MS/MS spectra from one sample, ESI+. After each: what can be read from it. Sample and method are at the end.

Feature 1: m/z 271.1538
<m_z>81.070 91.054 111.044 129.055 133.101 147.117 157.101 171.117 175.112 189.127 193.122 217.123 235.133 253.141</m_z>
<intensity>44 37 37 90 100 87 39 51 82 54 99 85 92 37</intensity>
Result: Ion formula C14H23O5+; adduct and structure open. Estimated probability 0.93. Retention 205 s.
Assigned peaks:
- 235.133 = C14H19O3+ loss of 2 H2O
- 217.123 = C14H17O2+ loss of 3 H2O
- 193.122 = C12H17O2+ loss of C2H6O3
- 189.127 = C13H17O+ loss of CH6O4
- 175.112 = C12H15O+ loss of C2H8O4
- 171.117 = C13H15+
- 157.101 = C12H13+
- 147.117 = C11H15+
- 133.101 = C10H13+
- 129.055 = C6H9O3+
- 111.044 = C6H7O2+
- 91.054 = C7H7+
- 81.070 = C6H9+

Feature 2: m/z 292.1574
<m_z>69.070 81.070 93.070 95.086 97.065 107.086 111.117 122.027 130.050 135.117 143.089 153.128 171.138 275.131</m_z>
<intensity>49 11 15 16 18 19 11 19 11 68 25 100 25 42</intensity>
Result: Likely formula C13H25NO4S ([M+H]+, ion C13H26NO4S+). Likely class: Carboxylic acids and derivatives. Estimated probability 0.99. Retention 200 s.
Structure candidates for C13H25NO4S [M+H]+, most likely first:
- CCCCCCCC(CC(=O)O)SCC(N)C(=O)O (in silico), p=0.17
- other, p=0.83
Assigned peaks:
- 275.131 = C13H23O4S+ loss of NH3
- 171.138 = C10H19O2+
- 153.128 = C10H17O+
- 143.089 = C8H15S+
- 135.117 = C10H15+
- 130.050 = C5H8NO3+
- 122.027 = C3H8NO2S+
- 111.117 = C8H15+
- 107.086 = C8H11+
- 97.065 = C6H9O+
- 95.086 = C7H11+
- 93.070 = C7H9+
- 81.070 = C6H9+
- 69.070 = C5H9+

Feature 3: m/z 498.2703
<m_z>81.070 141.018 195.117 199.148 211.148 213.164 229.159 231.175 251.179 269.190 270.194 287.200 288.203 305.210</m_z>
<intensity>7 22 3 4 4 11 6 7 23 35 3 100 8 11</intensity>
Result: Likely formula C25H36O9 ([M+NH4]+, ion C25H40NO9+). Likely class: Steroids and steroid derivatives. Estimated probability 0.93. Retention 204 s.
Structure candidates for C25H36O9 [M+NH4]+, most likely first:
- 11-Oxo-androsterone glucuronide, CC12CC(=O)C3C(CCC4CC(OC5OC(C(=O)O)C(O)C(O)C5O)CCC43C)C1CCC2=O, p=0.10
- other, p=0.90
Assigned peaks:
- 305.210 = C19H29O3+
- 287.200 = C19H27O2+
- 269.190 = C19H25O+
- 251.179 = C19H23+
- 231.175 = C16H23O+
- 229.159 = C16H21O+
- 213.164 = C16H21+
- 199.148 = C15H19+
- 141.018 = C6H5O4+
- 81.070 = C6H9+

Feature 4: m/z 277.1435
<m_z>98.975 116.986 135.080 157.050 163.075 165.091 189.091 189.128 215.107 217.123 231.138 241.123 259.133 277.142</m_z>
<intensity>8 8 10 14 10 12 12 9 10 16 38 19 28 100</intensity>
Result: Ion formula C16H21O4+; adduct and structure open. Estimated probability 0.99. Retention 206 s.
Structure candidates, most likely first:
- CC(=CCC1=C(C)C(=O)C(C)=C(C)C1=O)CCC(=O)O as [M+H]+, p=0.19
- CC1=C(C)C(=O)C(CCC2(C)CCC(=O)O2)=C(C)C1=O as [M+H]+, p=0.13
- Tocopheronic acid, CC1=C(C)C(=O)C(CCC(C)(O)CCC(=O)O)=C(C)C1=O as [M+H-H2O]+, p=0.10
- other, p=0.58
Assigned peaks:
- 277.142 = C16H21O4+ (precursor)
- 259.133 = C16H19O3+ loss of H2O
- 241.123 = C16H17O2+ loss of 2 H2O
- 231.138 = C15H19O2+ loss of CH2O2
- 217.123 = C14H17O2+ loss of C2H4O2
- 215.107 = C14H15O2+ loss of C2H6O2
- 189.128 = C13H17O+ loss of C3H4O3
- 189.091 = C12H13O2+ loss of C4H8O2
- 165.091 = C10H13O2+
- 163.075 = C10H11O2+
- 157.050 = C7H9O4+
- 135.080 = C9H11O+

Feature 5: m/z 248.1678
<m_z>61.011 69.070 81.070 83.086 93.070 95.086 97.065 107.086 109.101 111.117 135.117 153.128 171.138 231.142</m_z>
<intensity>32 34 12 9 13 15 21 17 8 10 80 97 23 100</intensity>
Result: Ion formula C12H26NO2S+; adduct and structure open. Estimated probability 0.98. Retention 212 s.
Assigned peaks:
- 231.142 = C12H23O2S+ loss of NH3
- 171.138 = C10H19O2+ loss of C2H7NS
- 153.128 = C10H17O+ loss of C2H9NOS
- 135.117 = C10H15+
- 111.117 = C8H15+
- 109.101 = C8H13+
- 107.086 = C8H11+
- 97.065 = C6H9O+
- 95.086 = C7H11+
- 93.070 = C7H9+
- 83.086 = C6H11+
- 81.070 = C6H9+
- 69.070 = C5H9+
- 61.011 = C2H5S+

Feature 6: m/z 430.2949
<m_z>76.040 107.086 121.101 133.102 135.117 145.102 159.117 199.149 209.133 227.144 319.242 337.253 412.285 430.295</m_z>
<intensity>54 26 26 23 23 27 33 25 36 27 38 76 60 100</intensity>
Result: Ion formula C26H40NO4+; adduct and structure open. Likely class: Steroids and steroid derivatives. Estimated probability 1.00. Retention 209 s.
Assigned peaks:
- 430.295 = C26H40NO4+ (precursor)
- 412.285 = C26H38NO3+ loss of H2O
- 337.253 = C24H33O+ loss of C2H7NO3
- 319.242 = C24H31+
- 227.144 = C16H19O+
- 209.133 = C16H17+
- 199.149 = C15H19+
- 159.117 = C12H15+
- 145.102 = C11H13+
- 135.117 = C10H15+
- 133.102 = C10H13+
- 121.101 = C9H13+
- 107.086 = C8H11+
- 76.040 = C2H6NO2+

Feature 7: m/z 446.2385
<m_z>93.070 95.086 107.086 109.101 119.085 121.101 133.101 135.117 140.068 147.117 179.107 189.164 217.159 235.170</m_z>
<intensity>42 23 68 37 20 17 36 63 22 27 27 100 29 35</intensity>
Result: Likely formula C21H32O9 ([M+NH4]+, ion C21H36NO9+). Likely class: Prenol lipids. Estimated probability 0.97. Retention 212 s.
Assigned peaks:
- 235.170 = C15H23O2+
- 217.159 = C15H21O+
- 189.164 = C14H21+
- 179.107 = C11H15O2+
- 147.117 = C11H15+
- 135.117 = C10H15+
- 133.101 = C10H13+
- 121.101 = C9H13+
- 119.085 = C9H11+
- 109.101 = C8H13+
- 107.086 = C8H11+
- 95.086 = C7H11+
- 93.070 = C7H9+

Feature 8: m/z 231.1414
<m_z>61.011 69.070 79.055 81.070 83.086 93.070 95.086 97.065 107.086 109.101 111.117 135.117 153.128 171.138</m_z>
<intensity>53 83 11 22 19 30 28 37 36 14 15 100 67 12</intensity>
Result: Ion formula C12H23O2S+; adduct and structure open. Estimated probability 0.99. Retention 213 s.
Assigned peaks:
- 171.138 = C10H19O2+ loss of C2H4S
- 153.128 = C10H17O+ loss of C2H6OS
- 135.117 = C10H15+ loss of C2H8O2S
- 111.117 = C8H15+
- 109.101 = C8H13+
- 107.086 = C8H11+
- 97.065 = C6H9O+
- 95.086 = C7H11+
- 93.070 = C7H9+
- 83.086 = C6H11+
- 81.070 = C6H9+
- 79.055 = C6H7+
- 69.070 = C5H9+
- 61.011 = C2H5S+

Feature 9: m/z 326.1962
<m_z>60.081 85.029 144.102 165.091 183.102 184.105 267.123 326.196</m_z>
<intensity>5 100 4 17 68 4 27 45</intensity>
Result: Level 3: CAR 10:3;O | C17H27NO5 | [M+H]+. Only the carbons, unsaturation and extra oxygens of the chain are known. Retention 208 s.
Assigned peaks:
- 326.196 = C17H28NO5+ (precursor)
- 267.123 = C14H19O5+ loss of C3H9N
- 183.102 = C10H15O3+
- 165.091 = C10H13O2+
- 85.029 = C4H5O2+
- 60.081 = C3H10N+

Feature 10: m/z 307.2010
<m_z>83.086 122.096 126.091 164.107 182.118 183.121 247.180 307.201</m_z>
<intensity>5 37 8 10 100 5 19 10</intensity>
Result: Best ion formula, uncertain: C17H27N2O3+. Estimated probability 0.51. Retention 209 s.
Assigned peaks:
- 307.201 = C17H27N2O3+ (precursor)
- 247.180 = C15H23N2O+ loss of C2H4O2
- 182.118 = C10H16NO2+
- 164.107 = C10H14NO+
- 126.091 = C7H12NO+
- 122.096 = C8H12N+
- 83.086 = C6H11+

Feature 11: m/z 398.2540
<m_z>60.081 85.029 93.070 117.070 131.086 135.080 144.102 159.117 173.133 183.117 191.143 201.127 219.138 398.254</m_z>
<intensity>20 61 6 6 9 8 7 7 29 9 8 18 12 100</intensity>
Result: Level 3: CAR 14:3;O2 | C21H35NO6 | [M+H]+. Retention 202 s.
Assigned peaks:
- 398.254 = C21H36NO6+ (precursor)
- 219.138 = C14H19O2+
- 201.127 = C14H17O+
- 191.143 = C13H19O+
- 183.117 = C14H15+
- 173.133 = C13H17+
- 159.117 = C12H15+
- 144.102 = C7H14NO2+
- 135.080 = C9H11O+
- 131.086 = C10H11+
- 117.070 = C9H9+
- 93.070 = C7H9+
- 85.029 = C4H5O2+
- 60.081 = C3H10N+

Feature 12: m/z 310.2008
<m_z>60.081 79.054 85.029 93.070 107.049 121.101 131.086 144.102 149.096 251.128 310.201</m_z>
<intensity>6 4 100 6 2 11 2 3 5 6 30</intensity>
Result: Fragments are those of a acylcarnitine. Mass fits CAR 10:3, C17H27NO4, as [M+H]+. The chain is known only by its carbons and double bonds. Retention 201 s.
Assigned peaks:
- 310.201 = C17H28NO4+ (precursor)
- 251.128 = C14H19O4+ loss of C3H9N
- 149.096 = C10H13O+
- 121.101 = C9H13+
- 93.070 = C7H9+
- 85.029 = C4H5O2+
- 79.054 = C6H7+
- 60.081 = C3H10N+

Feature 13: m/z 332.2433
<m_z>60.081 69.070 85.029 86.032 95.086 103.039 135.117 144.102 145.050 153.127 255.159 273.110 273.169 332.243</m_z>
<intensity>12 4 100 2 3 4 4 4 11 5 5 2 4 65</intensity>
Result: Level 3: CAR 10:0;O | C17H33NO5 | [M+H]+. Retention 203 s.
Assigned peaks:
- 332.243 = C17H34NO5+ (precursor)
- 255.159 = C14H23O4+ loss of C3H11NO
- 153.127 = C10H17O+
- 145.050 = C6H9O4+
- 135.117 = C10H15+
- 103.039 = C4H7O3+
- 85.029 = C4H5O2+
- 60.081 = C3H10N+

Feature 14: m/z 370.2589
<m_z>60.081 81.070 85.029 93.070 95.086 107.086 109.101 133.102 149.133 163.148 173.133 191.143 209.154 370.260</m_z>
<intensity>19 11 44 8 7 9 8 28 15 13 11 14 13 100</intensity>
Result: [M+H]+ of CAR 13:2;O, C20H35NO5 (rule-based lipid annotation). Only the carbons, unsaturation and extra oxygens of the chain are known. Retention 203 s.
Assigned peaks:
- 370.260 = C20H36NO5+ (precursor)
- 209.154 = C13H21O2+
- 191.143 = C13H19O+
- 173.133 = C13H17+
- 163.148 = C12H19+
- 149.133 = C11H17+
- 133.102 = C10H13+
- 109.101 = C8H13+
- 107.086 = C8H11+
- 95.086 = C7H11+
- 93.070 = C7H9+
- 85.029 = C4H5O2+
- 81.070 = C6H9+
- 60.081 = C3H10N+

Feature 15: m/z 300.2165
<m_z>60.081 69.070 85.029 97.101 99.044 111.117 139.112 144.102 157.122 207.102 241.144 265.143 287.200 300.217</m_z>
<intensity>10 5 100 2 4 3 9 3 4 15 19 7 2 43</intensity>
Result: Fragments are those of a acylcarnitine. Mass fits CAR 9:1, C16H29NO4, as [M+H]+. Retention 204 s.
Assigned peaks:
- 300.217 = C16H30NO4+ (precursor)
- 241.144 = C13H21O4+ loss of C3H9N
- 157.122 = C9H17O2+
- 139.112 = C9H15O+
- 99.044 = C5H7O2+
- 85.029 = C4H5O2+
- 69.070 = C5H9+
- 60.081 = C3H10N+

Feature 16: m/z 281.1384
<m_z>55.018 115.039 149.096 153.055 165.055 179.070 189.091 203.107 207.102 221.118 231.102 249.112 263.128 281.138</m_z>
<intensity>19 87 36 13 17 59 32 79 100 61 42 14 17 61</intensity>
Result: Ion formula C15H21O5+; adduct and structure open. Estimated probability 0.99. Retention 211 s.
Assigned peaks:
- 281.138 = C15H21O5+ (precursor)
- 263.128 = C15H19O4+ loss of H2O
- 249.112 = C14H17O4+ loss of CH4O
- 231.102 = C14H15O3+ loss of CH6O2
- 221.118 = C13H17O3+ loss of C2H4O2
- 207.102 = C12H15O3+ loss of C3H6O2
- 203.107 = C13H15O2+ loss of C2H6O3
- 189.091 = C12H13O2+ loss of C3H8O3
- 179.070 = C10H11O3+
- 165.055 = C9H9O3+
- 153.055 = C8H9O3+
- 149.096 = C10H13O+
- 115.039 = C5H7O3+
- 55.018 = C3H3O+

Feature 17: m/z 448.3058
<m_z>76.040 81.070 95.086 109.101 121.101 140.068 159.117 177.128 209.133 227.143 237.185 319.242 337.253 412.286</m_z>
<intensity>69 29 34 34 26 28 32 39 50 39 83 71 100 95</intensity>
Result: Ion formula C26H42NO5+; adduct and structure open. Likely class: Steroids and steroid derivatives. Estimated probability 1.00. Retention 209 s.
Assigned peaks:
- 412.286 = C26H38NO3+ loss of 2 H2O
- 337.253 = C24H33O+
- 319.242 = C24H31+
- 237.185 = C15H25O2+
- 227.143 = C16H19O+
- 209.133 = C16H17+
- 177.128 = C12H17O+
- 159.117 = C12H15+
- 121.101 = C9H13+
- 109.101 = C8H13+
- 95.086 = C7H11+
- 81.070 = C6H9+
- 76.040 = C2H6NO2+

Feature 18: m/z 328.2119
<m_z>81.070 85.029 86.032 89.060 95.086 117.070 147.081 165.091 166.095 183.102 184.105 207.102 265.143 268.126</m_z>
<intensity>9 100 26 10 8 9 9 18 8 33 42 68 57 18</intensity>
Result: Level 3: CAR 10:2;O | C17H29NO5 | [M+H]+. The places of the oxygens and of any double bond are not determined. Retention 206 s.
Assigned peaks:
- 265.143 = C15H21O4+ loss of C2H9NO
- 183.102 = C10H15O3+
- 165.091 = C10H13O2+
- 147.081 = C10H11O+
- 117.070 = C9H9+
- 95.086 = C7H11+
- 85.029 = C4H5O2+
- 81.070 = C6H9+

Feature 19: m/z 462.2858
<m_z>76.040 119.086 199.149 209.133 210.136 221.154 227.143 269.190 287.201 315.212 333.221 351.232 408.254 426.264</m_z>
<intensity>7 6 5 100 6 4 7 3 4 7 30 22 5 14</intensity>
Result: Likely formula C26H39NO6 ([M+H]+, ion C26H40NO6+). Likely class: Steroids and steroid derivatives. Estimated probability 0.80. Retention 206 s.
Structure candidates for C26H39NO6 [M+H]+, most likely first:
- CC(CCC(=O)NCC(=O)O)C1CCC2C3C(O)CC4=CC(=O)CCC4(C)C3CC(O)C12C (in silico), p=0.10
- other, p=0.90
Assigned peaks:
- 426.264 = C26H36NO4+ loss of 2 H2O
- 408.254 = C26H34NO3+ loss of 3 H2O
- 351.232 = C24H31O2+
- 333.221 = C24H29O+
- 315.212 = C24H27+
- 227.143 = C16H19O+
- 221.154 = C14H21O2+
- 209.133 = C16H17+
- 199.149 = C15H19+
- 119.086 = C9H11+
- 76.040 = C2H6NO2+

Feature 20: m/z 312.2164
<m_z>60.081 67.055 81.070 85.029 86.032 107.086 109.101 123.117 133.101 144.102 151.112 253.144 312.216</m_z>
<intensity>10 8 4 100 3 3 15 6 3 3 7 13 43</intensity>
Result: CAR 10:2, C17H29NO4, [M+H]+; acylcarnitine by its class-specific fragments. Retention 207 s.
Assigned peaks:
- 312.216 = C17H30NO4+ (precursor)
- 253.144 = C14H21O4+ loss of C3H9N
- 151.112 = C10H15O+
- 123.117 = C9H15+
- 109.101 = C8H13+
- 85.029 = C4H5O2+
- 67.055 = C5H7+
- 60.081 = C3H10N+

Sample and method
Species: Homo sapiens
Mass spectrometer: Q Exactive
Extract: methanol
Method: C18 positive ESI, Q Exactive
Clinical group: healthy
Material: urine
Dataset: Amerindians UrbanizationGradient
